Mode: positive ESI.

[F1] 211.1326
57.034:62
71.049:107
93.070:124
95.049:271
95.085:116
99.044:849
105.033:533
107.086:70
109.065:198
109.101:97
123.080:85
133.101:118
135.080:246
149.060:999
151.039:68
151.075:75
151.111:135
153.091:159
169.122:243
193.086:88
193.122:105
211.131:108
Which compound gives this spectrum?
The ion is C12H19O3+. Retention 1.9 min.
Assigned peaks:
- m/z 57.034 C3H5O+ (C9H14O2 lost)
- m/z 71.049 C4H7O+ (C8H12O2 lost)
- m/z 93.070 C7H9+ (C5H10O3 lost)
- m/z 95.049 C6H7O+ (C6H12O2 lost)
- m/z 95.085 C7H11+ (C5H8O3 lost)
- m/z 99.044 C5H7O2+ (C7H12O lost)
- m/z 105.033 C7H5O+ (C5H14O2 lost)
- m/z 107.086 C8H11+ (C4H8O3 lost)
- m/z 109.065 C7H9O+ (C5H10O2 lost)
- m/z 109.101 C8H13+ (C4H6O3 lost)
- m/z 123.080 C8H11O+ (C4H8O2 lost)
- m/z 133.101 C10H13+ (C2H6O3 lost)
- m/z 135.080 C9H11O+ (C3H8O2 lost)
- m/z 149.060 C9H9O2+ (C3H10O lost)
- m/z 151.075 C9H11O2+ (C3H8O lost)
- m/z 151.111 C10H15O+ (C2H4O2 lost)
- m/z 153.091 C9H13O2+ (C3H6O lost)
- m/z 169.122 C10H17O2+ (C2H2O lost)
- m/z 193.122 C12H17O2+ (H2O lost)
- m/z 211.131 C12H19O3+ (precursor)

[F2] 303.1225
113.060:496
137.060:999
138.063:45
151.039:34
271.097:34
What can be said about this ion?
The ion is C17H19O5+. Retention 2.0 min.
Assigned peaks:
- m/z 113.060 C6H9O2+ (C11H10O3 lost)
- m/z 137.060 C8H9O2+ (C9H10O3 lost)

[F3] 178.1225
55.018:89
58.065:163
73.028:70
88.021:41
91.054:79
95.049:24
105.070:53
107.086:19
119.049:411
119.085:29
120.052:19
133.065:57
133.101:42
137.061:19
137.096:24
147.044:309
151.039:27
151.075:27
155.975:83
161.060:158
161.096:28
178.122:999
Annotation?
The ion is C11H16NO+. Retention 2.0 min.
Assigned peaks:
- m/z 55.018 C3H3O+ (C8H13N lost)
- m/z 58.065 C3H8N+ (C8H8O lost)
- m/z 91.054 C7H7+ (C4H9NO lost)
- m/z 95.049 C6H7O+ (C5H9N lost)
- m/z 105.070 C8H9+ (C3H7NO lost)
- m/z 107.086 C8H11+ (C3H5NO lost)
- m/z 119.049 C8H7O+ (C3H9N lost)
- m/z 119.085 C9H11+ (C2H5NO lost)
- m/z 133.065 C9H9O+ (C2H7N lost)
- m/z 133.101 C10H13+ (CH3NO lost)
- m/z 137.096 C9H13O+ (C2H3N lost)
- m/z 161.096 C11H13O+ (NH3 lost)
- m/z 178.122 C11H16NO+ (precursor)
Candidates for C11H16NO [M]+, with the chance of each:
- trimethyl(phenacyl)azanium, C[N+](C)(C)CC(=O)c1ccccc1 0.33
- not listed 0.67

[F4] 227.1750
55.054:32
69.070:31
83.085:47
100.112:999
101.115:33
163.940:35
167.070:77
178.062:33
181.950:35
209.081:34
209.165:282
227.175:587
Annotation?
The ion is C12H23N2O2+. Retention 2.0 min.
Assigned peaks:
- m/z 83.085 C6H11+ (C6H12N2O2 lost)
- m/z 100.112 C6H14N+ (C6H9NO2 lost)
- m/z 209.165 C12H21N2O+ (H2O lost)
- m/z 227.175 C12H23N2O2+ (precursor)

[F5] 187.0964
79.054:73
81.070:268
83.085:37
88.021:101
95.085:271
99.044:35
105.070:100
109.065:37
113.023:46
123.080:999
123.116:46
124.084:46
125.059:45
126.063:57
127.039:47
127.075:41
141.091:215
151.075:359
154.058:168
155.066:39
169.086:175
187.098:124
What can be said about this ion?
The ion is C9H15O4+. Retention 2.1 min.
Assigned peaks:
- m/z 79.054 C6H7+ (C3H8O4 lost)
- m/z 81.070 C6H9+ (C3H6O4 lost)
- m/z 95.085 C7H11+ (C2H4O4 lost)
- m/z 105.070 C8H9+ (CH6O4 lost)
- m/z 113.023 C5H5O3+ (C4H10O lost)
- m/z 123.080 C8H11O+ (CH2O2 + H2O lost)
- m/z 125.059 C7H9O2+ (C2H6O2 lost)
- m/z 127.039 C6H7O3+ (C3H8O lost)
- m/z 127.075 C7H11O2+ (C2H4O2 lost)
- m/z 141.091 C8H13O2+ (CH2O2 lost)
- m/z 151.075 C9H11O2+ (2 H2O lost)
- m/z 169.086 C9H13O3+ (H2O lost)
- m/z 187.098 C9H15O4+ (precursor)

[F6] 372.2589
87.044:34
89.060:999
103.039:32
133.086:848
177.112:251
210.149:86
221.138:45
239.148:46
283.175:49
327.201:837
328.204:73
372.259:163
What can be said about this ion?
Ion C16H38NO8+, likely [M+NH4]+ of C16H34O8; structure open. Likely class: Organooxygen compounds. Retention 2.2 min.
Assigned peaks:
- m/z 89.060 C4H9O2+
- m/z 133.086 C6H13O3+
- m/z 177.112 C8H17O4+ (C8H21NO4 lost)
- m/z 239.148 C10H23O6+ (C6H15NO2 lost)
- m/z 283.175 C12H27O7+ (C4H11NO lost)
- m/z 327.201 C14H31O8+ (C2H7N lost)
- m/z 372.259 C16H38NO8+ (precursor)
Candidates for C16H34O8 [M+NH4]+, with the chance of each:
- CCOCCOCCOCCOCCOCCOCCOCCO 0.20
- not listed 0.80

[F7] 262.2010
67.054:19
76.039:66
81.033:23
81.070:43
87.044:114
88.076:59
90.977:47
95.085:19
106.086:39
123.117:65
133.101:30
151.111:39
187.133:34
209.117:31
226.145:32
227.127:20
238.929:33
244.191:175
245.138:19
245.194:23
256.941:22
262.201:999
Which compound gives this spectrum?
The ion is C13H28NO4+. Retention 2.2 min.
Assigned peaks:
- m/z 67.054 C5H7+ (C8H21NO4 lost)
- m/z 76.039 C2H6NO2+ (C11H22O2 lost)
- m/z 81.033 C5H5O+ (C8H23NO3 lost)
- m/z 81.070 C6H9+ (C7H19NO4 lost)
- m/z 87.044 C4H7O2+ (C9H21NO2 lost)
- m/z 88.076 C4H10NO+ (C9H18O3 lost)
- m/z 95.085 C7H11+ (C6H17NO4 lost)
- m/z 106.086 C4H12NO2+ (C9H16O2 lost)
- m/z 123.117 C9H15+ (C4H13NO4 lost)
- m/z 133.101 C10H13+ (C3H15NO4 lost)
- m/z 151.111 C10H15O+ (C3H13NO3 lost)
- m/z 187.133 C10H19O3+ (C3H9NO lost)
- m/z 244.191 C13H26NO3+ (H2O lost)
- m/z 262.201 C13H28NO4+ (precursor)

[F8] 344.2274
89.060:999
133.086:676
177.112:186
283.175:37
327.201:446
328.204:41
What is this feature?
Best structure, with high confidence: heptaethylene glycol, OCCOCCOCCOCCOCCOCCOCCO (C14H30O8, [M+NH4]+). Likely class: Organooxygen compounds. Retention 2.2 min.
Assigned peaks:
- m/z 89.060 C4H9O2+
- m/z 133.086 C6H13O3+
- m/z 177.112 C8H17O4+ (C6H17NO4 lost)
- m/z 327.201 C14H31O8+ (NH3 lost)
Candidates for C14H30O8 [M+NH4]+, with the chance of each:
- heptaethylene glycol, OCCOCCOCCOCCOCCOCCOCCO 0.96
- not listed 0.04

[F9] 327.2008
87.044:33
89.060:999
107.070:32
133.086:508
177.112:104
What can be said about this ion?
Best structure, with high confidence: heptaethylene glycol, OCCOCCOCCOCCOCCOCCOCCO (C14H30O8, [M+H]+). Likely class: Organooxygen compounds. Retention 2.2 min.
Assigned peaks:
- m/z 89.060 C4H9O2+
- m/z 133.086 C6H13O3+ (C8H18O5 lost)
- m/z 177.112 C8H17O4+ (C6H14O4 lost)
Candidates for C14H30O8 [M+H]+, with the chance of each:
- heptaethylene glycol, OCCOCCOCCOCCOCCOCCOCCO 0.98
- not listed 0.02

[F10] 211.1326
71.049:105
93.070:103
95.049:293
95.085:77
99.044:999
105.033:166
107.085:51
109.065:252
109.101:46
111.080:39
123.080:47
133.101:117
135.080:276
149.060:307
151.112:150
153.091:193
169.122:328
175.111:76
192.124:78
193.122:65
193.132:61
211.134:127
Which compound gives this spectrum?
The ion is C12H19O3+. Retention 2.3 min.
Assigned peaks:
- m/z 71.049 C4H7O+ (C8H12O2 lost)
- m/z 93.070 C7H9+ (C5H10O3 lost)
- m/z 95.049 C6H7O+ (C6H12O2 lost)
- m/z 95.085 C7H11+ (C5H8O3 lost)
- m/z 99.044 C5H7O2+ (C7H12O lost)
- m/z 105.033 C7H5O+ (C5H14O2 lost)
- m/z 107.085 C8H11+ (C4H8O3 lost)
- m/z 109.065 C7H9O+ (C5H10O2 lost)
- m/z 109.101 C8H13+ (C4H6O3 lost)
- m/z 123.080 C8H11O+ (C4H8O2 lost)
- m/z 133.101 C10H13+ (C2H6O3 lost)
- m/z 135.080 C9H11O+ (C3H8O2 lost)
- m/z 149.060 C9H9O2+ (C3H10O lost)
- m/z 151.112 C10H15O+ (C2H4O2 lost)
- m/z 153.091 C9H13O2+ (C3H6O lost)
- m/z 169.122 C10H17O2+ (C2H2O lost)
- m/z 175.111 C12H15O+ (2 H2O lost)
- m/z 193.122 C12H17O2+ (H2O lost)
- m/z 211.134 C12H19O3+ (precursor)

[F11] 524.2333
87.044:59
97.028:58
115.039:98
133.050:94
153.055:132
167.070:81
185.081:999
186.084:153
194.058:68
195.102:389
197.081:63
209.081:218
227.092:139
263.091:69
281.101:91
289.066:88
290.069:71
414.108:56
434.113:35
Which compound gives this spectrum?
Ion C22H38NO13+, likely [M+NH4]+ of C22H34O13; structure open. Likely class: Organooxygen compounds. Retention 2.3 min.
Assigned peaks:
- m/z 87.044 C4H7O2+
- m/z 97.028 C5H5O2+
- m/z 115.039 C5H7O3+
- m/z 133.050 C5H9O4+
- m/z 153.055 C8H9O3+
- m/z 167.070 C9H11O3+
- m/z 185.081 C9H13O4+
- m/z 195.102 C11H15O3+
- m/z 197.081 C10H13O4+
- m/z 209.081 C11H13O4+
- m/z 227.092 C11H15O5+
- m/z 263.091 C14H15O5+
- m/z 281.101 C14H17O6+

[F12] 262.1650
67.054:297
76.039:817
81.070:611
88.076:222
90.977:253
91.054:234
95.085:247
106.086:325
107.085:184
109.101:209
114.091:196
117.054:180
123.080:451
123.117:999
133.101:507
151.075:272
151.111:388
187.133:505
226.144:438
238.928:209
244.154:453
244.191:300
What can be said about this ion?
The ion is C12H24NO5+. Retention 2.4 min.
Assigned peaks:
- m/z 67.054 C5H7+ (C7H17NO5 lost)
- m/z 76.039 C2H6NO2+ (C10H18O3 lost)
- m/z 81.070 C6H9+ (C6H15NO5 lost)
- m/z 88.076 C4H10NO+ (C8H14O4 lost)
- m/z 91.054 C7H7+ (C5H17NO5 lost)
- m/z 95.085 C7H11+ (C5H13NO5 lost)
- m/z 106.086 C4H12NO2+ (C8H12O3 lost)
- m/z 107.085 C8H11+ (C4H13NO5 lost)
- m/z 109.101 C8H13+ (C4H11NO5 lost)
- m/z 114.091 C6H12NO+ (C6H12O4 lost)
- m/z 117.054 C5H9O3+ (C7H15NO2 lost)
- m/z 123.080 C8H11O+ (C4H13NO4 lost)
- m/z 123.117 C9H15+ (C3H9NO5 lost)
- m/z 133.101 C10H13+ (C2H11NO5 lost)
- m/z 151.075 C9H11O2+ (C3H13NO3 lost)
- m/z 151.111 C10H15O+ (C2H9NO4 lost)
- m/z 187.133 C10H19O3+ (C2H5NO2 lost)
- m/z 226.144 C12H20NO3+ (2 H2O lost)
- m/z 244.154 C12H22NO4+ (H2O lost)

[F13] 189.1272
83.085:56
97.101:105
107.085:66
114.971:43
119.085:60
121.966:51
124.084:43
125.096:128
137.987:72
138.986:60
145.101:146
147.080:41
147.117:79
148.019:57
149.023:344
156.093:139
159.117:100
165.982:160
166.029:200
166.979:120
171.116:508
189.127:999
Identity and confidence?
The ion is C13H17O+. Retention 2.4 min.
Assigned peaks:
- m/z 83.085 C6H11+ (C7H6O lost)
- m/z 97.101 C7H13+ (C6H4O lost)
- m/z 107.085 C8H11+ (C5H6O lost)
- m/z 119.085 C9H11+ (C4H6O lost)
- m/z 125.096 C8H13O+ (C5H4 lost)
- m/z 145.101 C11H13+ (C2H4O lost)
- m/z 147.080 C10H11O+ (C3H6 lost)
- m/z 147.117 C11H15+ (C2H2O lost)
- m/z 156.093 C12H12+•
- m/z 159.117 C12H15+ (CH2O lost)
- m/z 171.116 C13H15+ (H2O lost)
- m/z 189.127 C13H17O+ (precursor)

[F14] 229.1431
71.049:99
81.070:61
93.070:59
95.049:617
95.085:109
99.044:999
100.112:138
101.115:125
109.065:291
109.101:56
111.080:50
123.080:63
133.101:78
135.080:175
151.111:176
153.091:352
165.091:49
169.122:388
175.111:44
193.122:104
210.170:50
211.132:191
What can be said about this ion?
Ion C12H21O4+, likely [M+H]+ of C12H20O4; structure open. Retention 2.4 min.
Assigned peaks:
- m/z 71.049 C4H7O+ (C8H14O3 lost)
- m/z 81.070 C6H9+ (C6H12O4 lost)
- m/z 93.070 C7H9+ (C5H12O4 lost)
- m/z 95.049 C6H7O+ (C6H14O3 lost)
- m/z 95.085 C7H11+ (C5H10O4 lost)
- m/z 99.044 C5H7O2+ (C7H14O2 lost)
- m/z 109.065 C7H9O+ (C5H12O3 lost)
- m/z 109.101 C8H13+ (C4H8O4 lost)
- m/z 111.080 C7H11O+ (C5H10O3 lost)
- m/z 123.080 C8H11O+ (C4H10O3 lost)
- m/z 133.101 C10H13+ (C2H8O4 lost)
- m/z 135.080 C9H11O+ (C3H10O3 lost)
- m/z 151.111 C10H15O+ (C2H6O3 lost)
- m/z 153.091 C9H13O2+ (C3H8O2 lost)
- m/z 165.091 C10H13O2+ (C2H8O2 lost)
- m/z 169.122 C10H17O2+ (C2H4O2 lost)
- m/z 175.111 C12H15O+ (3 H2O lost)
- m/z 193.122 C12H17O2+ (2 H2O lost)
- m/z 211.132 C12H19O3+ (H2O lost)

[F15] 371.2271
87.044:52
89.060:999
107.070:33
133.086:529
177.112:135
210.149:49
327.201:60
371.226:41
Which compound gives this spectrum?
Best structure, with high confidence: Octaethylene glycol, OCCOCCOCCOCCOCCOCCOCCOCCO (C16H34O9, [M+H]+). Likely class: Organooxygen compounds. Retention 2.5 min.
Assigned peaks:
- m/z 87.044 C4H7O2+
- m/z 89.060 C4H9O2+
- m/z 133.086 C6H13O3+
- m/z 177.112 C8H17O4+ (C8H18O5 lost)
- m/z 327.201 C14H31O8+ (C2H4O lost)
- m/z 371.226 C16H35O9+ (precursor)
Candidates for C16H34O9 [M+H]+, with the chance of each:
- Octaethylene glycol, OCCOCCOCCOCCOCCOCCOCCOCCO 0.92
- not listed 0.08

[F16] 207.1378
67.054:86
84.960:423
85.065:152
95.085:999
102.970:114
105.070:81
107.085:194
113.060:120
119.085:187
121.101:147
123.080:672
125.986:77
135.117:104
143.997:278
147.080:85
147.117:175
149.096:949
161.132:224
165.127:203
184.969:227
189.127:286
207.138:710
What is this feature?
The ion is C13H19O2+. Retention 2.6 min.
Assigned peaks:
- m/z 67.054 C5H7+ (C8H12O2 lost)
- m/z 85.065 C5H9O+ (C8H10O lost)
- m/z 95.085 C7H11+ (C6H8O2 lost)
- m/z 105.070 C8H9+ (C5H10O2 lost)
- m/z 107.085 C8H11+ (C5H8O2 lost)
- m/z 113.060 C6H9O2+ (C7H10 lost)
- m/z 119.085 C9H11+ (C4H8O2 lost)
- m/z 121.101 C9H13+ (C4H6O2 lost)
- m/z 123.080 C8H11O+ (C5H8O lost)
- m/z 135.117 C10H15+ (C3H4O2 lost)
- m/z 147.080 C10H11O+ (C3H8O lost)
- m/z 147.117 C11H15+ (C2H4O2 lost)
- m/z 149.096 C10H13O+ (C3H6O lost)
- m/z 161.132 C12H17+ (CH2O2 lost)
- m/z 165.127 C11H17O+ (C2H2O lost)
- m/z 189.127 C13H17O+ (H2O lost)
- m/z 207.138 C13H19O2+ (precursor)

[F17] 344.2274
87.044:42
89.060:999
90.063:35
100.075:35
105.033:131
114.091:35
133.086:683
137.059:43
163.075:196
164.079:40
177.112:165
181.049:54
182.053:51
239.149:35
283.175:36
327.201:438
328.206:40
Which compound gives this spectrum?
Best structure, with high confidence: heptaethylene glycol, OCCOCCOCCOCCOCCOCCOCCO (C14H30O8, [M+NH4]+). Likely class: Organooxygen compounds. Retention 2.6 min.
Assigned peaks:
- m/z 87.044 C4H7O2+
- m/z 89.060 C4H9O2+
- m/z 105.033 C7H5O+
- m/z 133.086 C6H13O3+
- m/z 137.059 C8H9O2+
- m/z 163.075 C10H11O2+ (C4H23NO6 lost)
- m/z 177.112 C8H17O4+ (C6H17NO4 lost)
- m/z 327.201 C14H31O8+ (NH3 lost)
Candidates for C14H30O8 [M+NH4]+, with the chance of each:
- heptaethylene glycol, OCCOCCOCCOCCOCCOCCOCCO 0.93
- not listed 0.07

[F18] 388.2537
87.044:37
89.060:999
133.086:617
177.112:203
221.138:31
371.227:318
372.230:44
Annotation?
Best structure, with high confidence: Octaethylene glycol, OCCOCCOCCOCCOCCOCCOCCOCCO (C16H34O9, [M+NH4]+). Likely class: Organooxygen compounds. Retention 2.6 min.
Assigned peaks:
- m/z 89.060 C4H9O2+
- m/z 133.086 C6H13O3+
- m/z 177.112 C8H17O4+
- m/z 371.227 C16H35O9+ (NH3 lost)
Candidates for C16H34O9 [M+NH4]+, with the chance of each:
- Octaethylene glycol, OCCOCCOCCOCCOCCOCCOCCOCCO 0.91
- not listed 0.09

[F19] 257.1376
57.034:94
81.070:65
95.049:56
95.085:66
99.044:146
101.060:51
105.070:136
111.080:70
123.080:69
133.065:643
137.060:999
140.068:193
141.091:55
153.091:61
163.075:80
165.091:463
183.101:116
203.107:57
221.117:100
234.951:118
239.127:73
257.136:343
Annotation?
Tentative composition C13H21O5+. Retention 2.6 min.
Assigned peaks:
- m/z 57.034 C3H5O+
- m/z 81.070 C6H9+ (C7H12O5 lost)
- m/z 95.049 C6H7O+ (C7H14O4 lost)
- m/z 95.085 C7H11+ (C6H10O5 lost)
- m/z 99.044 C5H7O2+ (C8H14O3 lost)
- m/z 101.060 C5H9O2+ (C8H12O3 lost)
- m/z 105.070 C8H9+ (C5H12O5 lost)
- m/z 111.080 C7H11O+ (C6H10O4 lost)
- m/z 123.080 C8H11O+ (C5H10O4 lost)
- m/z 133.065 C9H9O+ (C4H12O4 lost)
- m/z 137.060 C8H9O2+ (C5H12O3 lost)
- m/z 141.091 C8H13O2+ (C5H8O3 lost)
- m/z 153.091 C9H13O2+ (C4H8O3 lost)
- m/z 163.075 C10H11O2+ (C3H10O3 lost)
- m/z 165.091 C10H13O2+ (C3H8O3 lost)
- m/z 183.101 C10H15O3+ (C3H6O2 lost)
- m/z 203.107 C13H15O2+ (3 H2O lost)
- m/z 221.117 C13H17O3+ (2 H2O lost)
- m/z 239.127 C13H19O4+ (H2O lost)
- m/z 257.136 C13H21O5+ (precursor)
Candidates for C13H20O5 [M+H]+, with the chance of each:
- 2-[4-(3-Hydroxypropyl)-2-methoxyphenoxy]-1,3-propanediol, COc1cc(CCCO)ccc1OC(CO)CO 0.42
- not listed 0.58

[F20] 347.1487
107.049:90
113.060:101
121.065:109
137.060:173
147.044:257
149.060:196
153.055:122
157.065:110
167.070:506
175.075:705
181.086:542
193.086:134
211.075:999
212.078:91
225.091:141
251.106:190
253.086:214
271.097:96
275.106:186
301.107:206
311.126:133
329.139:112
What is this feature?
The ion is C19H23O6+. Retention 2.6 min.
Assigned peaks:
- m/z 107.049 C7H7O+
- m/z 113.060 C6H9O2+
- m/z 121.065 C8H9O+
- m/z 137.060 C8H9O2+
- m/z 147.044 C9H7O2+
- m/z 149.060 C9H9O2+ (C10H14O4 lost)
- m/z 153.055 C8H9O3+ (C11H14O3 lost)
- m/z 157.065 C11H9O+ (C8H14O5 lost)
- m/z 167.070 C9H11O3+ (C10H12O3 lost)
- m/z 175.075 C11H11O2+ (C8H12O4 lost)
- m/z 181.086 C10H13O3+ (C9H10O3 lost)
- m/z 193.086 C11H13O3+ (C8H10O3 lost)
- m/z 211.075 C14H11O2+ (C5H12O4 lost)
- m/z 225.091 C15H13O2+ (C4H10O4 lost)
- m/z 251.106 C17H15O2+ (C2H8O4 lost)
- m/z 253.086 C16H13O3+ (C3H10O3 lost)
- m/z 271.097 C16H15O4+ (C3H8O2 lost)
- m/z 275.106 C19H15O2+ (H8O4 lost)
- m/z 301.107 C17H17O5+ (C2H6O lost)
- m/z 329.139 C19H21O5+ (H2O lost)

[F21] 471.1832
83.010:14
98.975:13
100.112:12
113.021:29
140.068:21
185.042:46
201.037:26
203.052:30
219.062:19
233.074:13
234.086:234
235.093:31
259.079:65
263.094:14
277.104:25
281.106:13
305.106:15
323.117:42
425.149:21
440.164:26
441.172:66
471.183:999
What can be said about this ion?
Ion C20H32NaO11+, likely [M+Na]+ of C20H32O11; structure open. Likely class: Benzene and substituted derivatives. Retention 2.6 min.
Assigned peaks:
- m/z 83.010 C2H4NaO2+
- m/z 113.021 C3H6NaO3+
- m/z 185.042 C6H10NaO5+
- m/z 201.037 C6H10NaO6+
- m/z 203.052 C6H12NaO6+
- m/z 219.062 C10H12NaO4+
- m/z 234.086 C11H15NaO4+•
- m/z 259.079 C9H16NaO7+
- m/z 277.104 C13H18NaO5+ (C7H14O6 lost)
- m/z 440.164 C19H29NaO10+•
- m/z 441.172 C19H30NaO10+ (CH2O lost)
- m/z 471.183 C20H32NaO11+ (precursor)
Candidates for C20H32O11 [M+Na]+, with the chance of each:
- COc1cc(CCCO)cc(OC)c1OC(CO)COC1OC(CO)C(O)C(O)C1O (in silico) 0.19
- COc1cc(OC(CO)COC2OC(CO)C(O)C(O)C2O)c(OC)cc1CCCO 0.13
- not listed 0.68

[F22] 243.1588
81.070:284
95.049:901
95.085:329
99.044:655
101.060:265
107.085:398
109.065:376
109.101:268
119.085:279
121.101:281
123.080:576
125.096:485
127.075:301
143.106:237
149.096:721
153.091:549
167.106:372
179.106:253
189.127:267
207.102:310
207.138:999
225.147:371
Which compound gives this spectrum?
The ion is C13H23O4+. Retention 2.6 min.
Assigned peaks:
- m/z 81.070 C6H9+ (C7H14O4 lost)
- m/z 95.049 C6H7O+ (C7H16O3 lost)
- m/z 95.085 C7H11+ (C6H12O4 lost)
- m/z 99.044 C5H7O2+ (C8H16O2 lost)
- m/z 101.060 C5H9O2+ (C8H14O2 lost)
- m/z 107.085 C8H11+ (C5H12O4 lost)
- m/z 109.065 C7H9O+ (C6H14O3 lost)
- m/z 109.101 C8H13+ (C5H10O4 lost)
- m/z 119.085 C9H11+ (C4H12O4 lost)
- m/z 121.101 C9H13+ (C4H10O4 lost)
- m/z 123.080 C8H11O+ (C5H12O3 lost)
- m/z 125.096 C8H13O+ (C5H10O3 lost)
- m/z 127.075 C7H11O2+ (C6H12O2 lost)
- m/z 143.106 C8H15O2+ (C5H8O2 lost)
- m/z 149.096 C10H13O+ (C3H10O3 lost)
- m/z 153.091 C9H13O2+ (C4H10O2 lost)
- m/z 167.106 C10H15O2+ (C3H8O2 lost)
- m/z 179.106 C11H15O2+ (C2H8O2 lost)
- m/z 189.127 C13H17O+ (3 H2O lost)
- m/z 207.138 C13H19O2+ (2 H2O lost)
- m/z 225.147 C13H21O3+ (H2O lost)

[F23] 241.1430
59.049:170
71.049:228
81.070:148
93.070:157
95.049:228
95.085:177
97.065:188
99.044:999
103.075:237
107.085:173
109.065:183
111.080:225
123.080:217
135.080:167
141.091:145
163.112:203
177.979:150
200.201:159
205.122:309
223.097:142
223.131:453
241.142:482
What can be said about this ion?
The ion is C13H21O4+. Retention 2.6 min.
Assigned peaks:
- m/z 59.049 C3H7O+ (C10H14O3 lost)
- m/z 71.049 C4H7O+ (C9H14O3 lost)
- m/z 81.070 C6H9+ (C7H12O4 lost)
- m/z 93.070 C7H9+ (C6H12O4 lost)
- m/z 95.049 C6H7O+ (C7H14O3 lost)
- m/z 95.085 C7H11+ (C6H10O4 lost)
- m/z 97.065 C6H9O+ (C7H12O3 lost)
- m/z 99.044 C5H7O2+ (C8H14O2 lost)
- m/z 103.075 C5H11O2+ (C8H10O2 lost)
- m/z 107.085 C8H11+ (C5H10O4 lost)
- m/z 109.065 C7H9O+ (C6H12O3 lost)
- m/z 111.080 C7H11O+ (C6H10O3 lost)
- m/z 123.080 C8H11O+ (C5H10O3 lost)
- m/z 135.080 C9H11O+ (C4H10O3 lost)
- m/z 141.091 C8H13O2+ (C5H8O2 lost)
- m/z 163.112 C11H15O+ (C2H6O3 lost)
- m/z 205.122 C13H17O2+ (2 H2O lost)
- m/z 241.142 C13H21O4+ (precursor)
Candidates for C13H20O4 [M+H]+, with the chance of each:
- tridecane-2,5,8,11-tetrone, CCC(=O)CCC(=O)CCC(=O)CCC(C)=O 0.10
- tridecane-2,5,8,12-tetrone, CC(=O)CCCC(=O)CCC(=O)CCC(C)=O 0.06
- tridecane-2,5,9,12-tetrone, CC(=O)CCC(=O)CCCC(=O)CCC(C)=O 0.06
- not listed 0.78

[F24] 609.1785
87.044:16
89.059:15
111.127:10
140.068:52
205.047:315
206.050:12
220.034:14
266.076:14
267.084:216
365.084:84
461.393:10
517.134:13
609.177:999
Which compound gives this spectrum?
Ion C26H34NaO15+, likely [M+Na]+ of C26H34O15; structure open. Likely class: Tannins. Retention 2.7 min.
Assigned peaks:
- m/z 87.044 C4H7O2+
- m/z 89.059 C4H9O2+
- m/z 205.047 C9H10NaO4+
- m/z 267.084 C11H16NaO6+
- m/z 365.084 C15H18NaO9+
- m/z 609.177 C26H34NaO15+ (precursor)
Candidates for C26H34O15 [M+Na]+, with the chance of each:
- COc1cc(C(=O)OCC2OC(OC(CO)C(O)c3cc(OC)c(O)c(OC)c3)C(O)C(O)C2O)cc(OC)c1O 0.22
- COc1cc(C(=O)OCC2OC(Oc3c(OC)cc(C(O)C(O)CO)cc3OC)C(O)C(O)C2O)cc(OC)c1O (in silico) 0.15
- not listed 0.63

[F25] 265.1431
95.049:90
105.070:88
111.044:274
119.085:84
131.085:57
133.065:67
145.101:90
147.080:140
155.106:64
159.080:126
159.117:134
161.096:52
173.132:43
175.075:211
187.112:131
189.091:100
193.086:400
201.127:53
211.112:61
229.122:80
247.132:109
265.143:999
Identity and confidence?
The ion is C15H21O4+. Retention 2.7 min.
Assigned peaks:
- m/z 95.049 C6H7O+ (C9H14O3 lost)
- m/z 105.070 C8H9+ (C7H12O4 lost)
- m/z 111.044 C6H7O2+ (C9H14O2 lost)
- m/z 119.085 C9H11+ (C6H10O4 lost)
- m/z 131.085 C10H11+ (C5H10O4 lost)
- m/z 133.065 C9H9O+ (C6H12O3 lost)
- m/z 145.101 C11H13+ (C4H8O4 lost)
- m/z 147.080 C10H11O+ (C5H10O3 lost)
- m/z 155.106 C9H15O2+ (C6H6O2 lost)
- m/z 159.080 C11H11O+ (C4H10O3 lost)
- m/z 159.117 C12H15+ (C3H6O4 lost)
- m/z 161.096 C11H13O+ (C4H8O3 lost)
- m/z 173.132 C13H17+ (C2H4O4 lost)
- m/z 175.075 C11H11O2+ (C4H10O2 lost)
- m/z 187.112 C13H15O+ (C2H6O3 lost)
- m/z 189.091 C12H13O2+ (C3H8O2 lost)
- m/z 193.086 C11H13O3+ (C4H8O lost)
- m/z 201.127 C14H17O+ (CH2O2 + H2O lost)
- m/z 211.112 C15H15O+ (3 H2O lost)
- m/z 229.122 C15H17O2+ (2 H2O lost)
- m/z 247.132 C15H19O3+ (H2O lost)
- m/z 265.143 C15H21O4+ (precursor)

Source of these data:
Source given for the study: built environment
Acquired on: Q Exactive
Material: cloth surface swab
Method: C18 positive ESI Q Exactive Plus
Extract: 50% ethanol
Surface location: elevatorFloor
Setting: research building
Study: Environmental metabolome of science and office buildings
Keywords: built environment
Repository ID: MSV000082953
